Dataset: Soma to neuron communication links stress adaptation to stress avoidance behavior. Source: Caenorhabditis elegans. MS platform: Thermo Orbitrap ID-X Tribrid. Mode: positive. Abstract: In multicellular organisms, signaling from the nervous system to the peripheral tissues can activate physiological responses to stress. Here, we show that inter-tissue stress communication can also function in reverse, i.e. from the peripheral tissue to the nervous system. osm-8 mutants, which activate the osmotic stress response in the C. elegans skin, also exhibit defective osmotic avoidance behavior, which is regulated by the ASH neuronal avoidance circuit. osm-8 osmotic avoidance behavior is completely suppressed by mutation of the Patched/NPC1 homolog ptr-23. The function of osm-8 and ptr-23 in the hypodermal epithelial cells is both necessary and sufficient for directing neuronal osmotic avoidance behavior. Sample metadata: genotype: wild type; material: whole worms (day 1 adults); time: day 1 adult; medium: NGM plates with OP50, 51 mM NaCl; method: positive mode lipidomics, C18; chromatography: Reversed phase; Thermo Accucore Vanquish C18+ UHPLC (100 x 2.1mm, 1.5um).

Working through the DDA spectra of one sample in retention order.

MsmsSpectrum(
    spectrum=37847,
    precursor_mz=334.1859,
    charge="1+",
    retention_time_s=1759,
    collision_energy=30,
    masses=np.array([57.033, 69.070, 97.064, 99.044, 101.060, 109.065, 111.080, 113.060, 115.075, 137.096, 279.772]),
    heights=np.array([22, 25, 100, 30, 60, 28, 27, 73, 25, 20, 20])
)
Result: Composition C15H28NO7+; not identified further. Confidence 0.97.
Annotated peaks: m/z 57.033 C3H5O+; m/z 69.070 C5H9+; m/z 97.064 C6H9O+; m/z 99.044 C5H7O2+; m/z 101.060 C5H9O2+; m/z 109.065 C7H9O+; m/z 111.080 C7H11O+; m/z 113.060 C6H9O2+; m/z 115.075 C6H11O2+; m/z 137.096 C9H13O+

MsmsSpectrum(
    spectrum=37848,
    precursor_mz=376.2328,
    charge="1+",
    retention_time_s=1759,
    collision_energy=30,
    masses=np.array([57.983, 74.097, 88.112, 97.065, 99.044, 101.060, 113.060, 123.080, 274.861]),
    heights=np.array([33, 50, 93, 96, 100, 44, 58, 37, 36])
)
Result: Tentative composition C18H34NO7+. Confidence 0.67.
Annotated peaks: m/z 74.097 C4H12N+; m/z 88.112 C5H14N+; m/z 97.065 C6H9O+; m/z 99.044 C5H7O2+; m/z 101.060 C5H9O2+; m/z 113.060 C6H9O2+; m/z 123.080 C8H11O+

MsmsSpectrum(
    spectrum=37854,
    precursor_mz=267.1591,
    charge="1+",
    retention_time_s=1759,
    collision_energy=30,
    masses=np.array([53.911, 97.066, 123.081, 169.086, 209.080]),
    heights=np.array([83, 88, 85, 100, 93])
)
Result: Composition C15H23O4+; not identified further. Confidence 0.92.
Annotated peaks: m/z 123.081 C8H11O+; m/z 169.086 C9H13O3+ (C6H10O lost); m/z 209.080 C11H13O4+ (C4H10 lost)

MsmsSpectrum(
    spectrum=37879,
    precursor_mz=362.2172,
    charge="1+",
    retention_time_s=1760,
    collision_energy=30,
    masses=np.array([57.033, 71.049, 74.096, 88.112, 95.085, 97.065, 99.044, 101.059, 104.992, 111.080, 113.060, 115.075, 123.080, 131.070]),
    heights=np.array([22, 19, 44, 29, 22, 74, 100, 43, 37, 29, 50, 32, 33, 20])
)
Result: Composition C17H32NO7+; not identified further. Confidence 0.98.
Annotated peaks: m/z 57.033 C3H5O+; m/z 71.049 C4H7O+; m/z 95.085 C7H11+; m/z 97.065 C6H9O+; m/z 99.044 C5H7O2+; m/z 101.059 C5H9O2+; m/z 111.080 C7H11O+; m/z 113.060 C6H9O2+; m/z 115.075 C6H11O2+; m/z 123.080 C8H11O+; m/z 131.070 C6H11O3+

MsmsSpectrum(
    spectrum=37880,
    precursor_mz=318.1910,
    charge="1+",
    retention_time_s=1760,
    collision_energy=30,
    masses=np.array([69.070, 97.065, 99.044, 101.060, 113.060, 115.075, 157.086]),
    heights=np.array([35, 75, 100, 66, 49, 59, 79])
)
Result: Composition C15H28NO6+; not identified further. Confidence 0.99.
Annotated peaks: m/z 69.070 C5H9+; m/z 97.065 C6H9O+; m/z 99.044 C5H7O2+; m/z 101.060 C5H9O2+; m/z 113.060 C6H9O2+; m/z 115.075 C6H11O2+; m/z 157.086 C8H13O3+

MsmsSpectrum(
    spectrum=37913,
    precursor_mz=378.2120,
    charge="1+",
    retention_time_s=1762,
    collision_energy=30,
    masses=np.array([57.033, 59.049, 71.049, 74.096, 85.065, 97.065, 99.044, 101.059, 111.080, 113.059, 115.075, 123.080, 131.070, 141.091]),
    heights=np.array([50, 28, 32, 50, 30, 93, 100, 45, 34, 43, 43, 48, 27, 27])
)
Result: Composition C17H32NO8+; not identified further. Confidence 0.91.
Annotated peaks: m/z 57.033 C3H5O+; m/z 59.049 C3H7O+; m/z 71.049 C4H7O+; m/z 85.065 C5H9O+; m/z 97.065 C6H9O+; m/z 99.044 C5H7O2+; m/z 101.059 C5H9O2+; m/z 111.080 C7H11O+; m/z 113.059 C6H9O2+; m/z 115.075 C6H11O2+; m/z 123.080 C8H11O+; m/z 131.070 C6H11O3+; m/z 141.091 C8H13O2+

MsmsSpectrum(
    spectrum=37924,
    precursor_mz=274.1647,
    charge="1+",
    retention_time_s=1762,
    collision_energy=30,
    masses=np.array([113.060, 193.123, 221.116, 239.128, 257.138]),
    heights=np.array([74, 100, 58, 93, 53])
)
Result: Composition C13H24NO5+; not identified further. Confidence 0.97.
Annotated peaks: m/z 113.060 C6H9O2+; m/z 193.123 C12H17O2+ (CH7NO3 lost); m/z 239.128 C13H19O4+ (H2O + NH3 lost); m/z 257.138 C13H21O5+ (NH3 lost)

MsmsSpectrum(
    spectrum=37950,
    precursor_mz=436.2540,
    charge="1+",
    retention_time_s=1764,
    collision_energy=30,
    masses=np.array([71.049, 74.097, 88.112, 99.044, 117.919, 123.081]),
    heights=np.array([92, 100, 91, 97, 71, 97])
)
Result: The ion is best explained as C20H38NO9+.
Annotated peaks: m/z 71.049 C4H7O+; m/z 99.044 C5H7O2+; m/z 123.081 C8H11O+

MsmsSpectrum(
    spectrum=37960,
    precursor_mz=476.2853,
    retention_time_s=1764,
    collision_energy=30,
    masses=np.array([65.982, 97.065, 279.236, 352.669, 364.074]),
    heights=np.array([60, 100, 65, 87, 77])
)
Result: Unassigned.

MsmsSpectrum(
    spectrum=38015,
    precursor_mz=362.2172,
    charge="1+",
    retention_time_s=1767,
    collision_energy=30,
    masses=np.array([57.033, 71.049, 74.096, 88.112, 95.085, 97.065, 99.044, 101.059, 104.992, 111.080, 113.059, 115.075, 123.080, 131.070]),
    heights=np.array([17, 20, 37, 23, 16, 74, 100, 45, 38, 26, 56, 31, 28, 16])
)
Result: Composition C17H32NO7+; not identified further. Confidence 0.98.
Annotated peaks: m/z 57.033 C3H5O+; m/z 71.049 C4H7O+; m/z 95.085 C7H11+; m/z 97.065 C6H9O+; m/z 99.044 C5H7O2+; m/z 101.059 C5H9O2+; m/z 111.080 C7H11O+; m/z 113.059 C6H9O2+; m/z 115.075 C6H11O2+; m/z 123.080 C8H11O+; m/z 131.070 C6H11O3+

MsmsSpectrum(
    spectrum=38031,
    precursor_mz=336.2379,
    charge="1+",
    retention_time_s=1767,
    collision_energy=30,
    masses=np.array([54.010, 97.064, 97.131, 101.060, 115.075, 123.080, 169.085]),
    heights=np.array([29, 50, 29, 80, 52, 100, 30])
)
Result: Composition C16H34NO6+; not identified further. Confidence 0.98.
Annotated peaks: m/z 97.064 C6H9O+; m/z 101.060 C5H9O2+; m/z 115.075 C6H11O2+; m/z 123.080 C8H11O+

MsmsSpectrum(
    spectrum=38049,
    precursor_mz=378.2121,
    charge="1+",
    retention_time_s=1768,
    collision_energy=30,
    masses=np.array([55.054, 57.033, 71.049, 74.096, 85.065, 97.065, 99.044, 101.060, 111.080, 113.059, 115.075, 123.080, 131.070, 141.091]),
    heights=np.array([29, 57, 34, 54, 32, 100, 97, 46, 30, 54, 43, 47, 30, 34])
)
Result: Composition C17H32NO8+; not identified further. Confidence 0.91.
Annotated peaks: m/z 55.054 C4H7+; m/z 57.033 C3H5O+; m/z 71.049 C4H7O+; m/z 85.065 C5H9O+; m/z 97.065 C6H9O+; m/z 99.044 C5H7O2+; m/z 101.060 C5H9O2+; m/z 111.080 C7H11O+; m/z 113.059 C6H9O2+; m/z 115.075 C6H11O2+; m/z 123.080 C8H11O+; m/z 131.070 C6H11O3+; m/z 141.091 C8H13O2+
